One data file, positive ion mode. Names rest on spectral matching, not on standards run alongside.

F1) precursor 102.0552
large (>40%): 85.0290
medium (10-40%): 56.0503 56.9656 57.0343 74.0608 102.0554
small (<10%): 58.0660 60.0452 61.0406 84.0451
The ion is C4H8NO2+. Possibly formed in the source. (p = 0.92). tR 89 s.
Peak assignments: 56.0503 C3H6N+ (CH2O2 lost); 57.0343 C3H5O+ (CH3NO lost); 60.0452 C2H6NO+ (C2H2O lost); 74.0608 C3H8NO+ (CO lost); 84.0451 C4H6NO+ (H2O lost); 85.0290 C4H5O2+ (NH3 lost); 102.0554 C4H8NO2+ precursor

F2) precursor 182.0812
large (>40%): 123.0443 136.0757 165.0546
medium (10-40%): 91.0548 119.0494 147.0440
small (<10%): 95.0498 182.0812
Putatively Tyrosine (C9H11NO3, [M+H]+): NC(Cc1ccc(O)cc1)C(=O)O. tR 90 s.
Peak assignments: 91.0548 C7H7+ (C2H5NO3 lost); 95.0498 C6H7O+ (C3H5NO2 lost); 119.0494 C8H7O+ (CH5NO2 lost); 123.0443 C7H7O2+ (C2H5NO lost); 136.0757 C8H10NO+ (CH2O2 lost); 147.0440 C9H7O2+ (H2O + NH3 lost); 165.0546 C9H9O3+ (NH3 lost); 182.0812 C9H12NO3+ precursor

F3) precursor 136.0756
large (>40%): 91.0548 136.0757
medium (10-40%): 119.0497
The ion is C8H10NO+. Possibly formed in the source. (p = 1.00). tR 90 s.
Peak assignments: 91.0548 C7H7+ (CH3NO lost); 119.0497 C8H7O+ (NH3 lost); 136.0757 C8H10NO+ precursor

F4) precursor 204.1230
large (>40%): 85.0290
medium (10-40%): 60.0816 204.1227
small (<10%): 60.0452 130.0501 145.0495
The ion is C9H18NO4+. Likely class: Carboxylic acids and derivatives. (p = 1.00). tR 90 s.
Peak assignments: 60.0452 C2H6NO+; 60.0816 C3H10N+; 85.0290 C4H5O2+; 145.0495 C6H9O4+ (C3H9N lost); 204.1227 C9H18NO4+ precursor

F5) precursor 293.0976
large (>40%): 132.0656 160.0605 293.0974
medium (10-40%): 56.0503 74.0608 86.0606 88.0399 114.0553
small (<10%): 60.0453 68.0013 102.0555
Neutral formula C10H16N2O8 ([M+H]+); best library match EDTA, SMILES O=C(O)CN(CCN(CC(=O)O)CC(=O)O)CC(=O)O. tR 91 s.
Peak assignments: 56.0503 C3H6N+; 60.0453 C2H6NO+; 74.0608 C3H8NO+; 86.0606 C4H8NO+; 88.0399 C3H6NO2+; 102.0555 C4H8NO2+; 114.0553 C5H8NO2+; 132.0656 C5H10NO3+; 160.0605 C6H10NO4+ (piece *CCN(CC(=O)O)CC(=O)O); 293.0974 C10H17N2O8+ precursor

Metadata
Organism: Mus musculus
Mass spectrometer: Q Exactive
Preparation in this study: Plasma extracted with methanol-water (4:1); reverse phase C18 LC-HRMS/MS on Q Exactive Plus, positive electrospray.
Method: C18 positive, Q Exactive Plus
Treatment: antibiotics
Strain: C57Bl/6j
Health: healthy
Extract: methanol-water (4:1)
Material: blood plasma
Title: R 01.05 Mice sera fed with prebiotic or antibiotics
Tags: C57Bl/6, Mice, plasma
MassIVE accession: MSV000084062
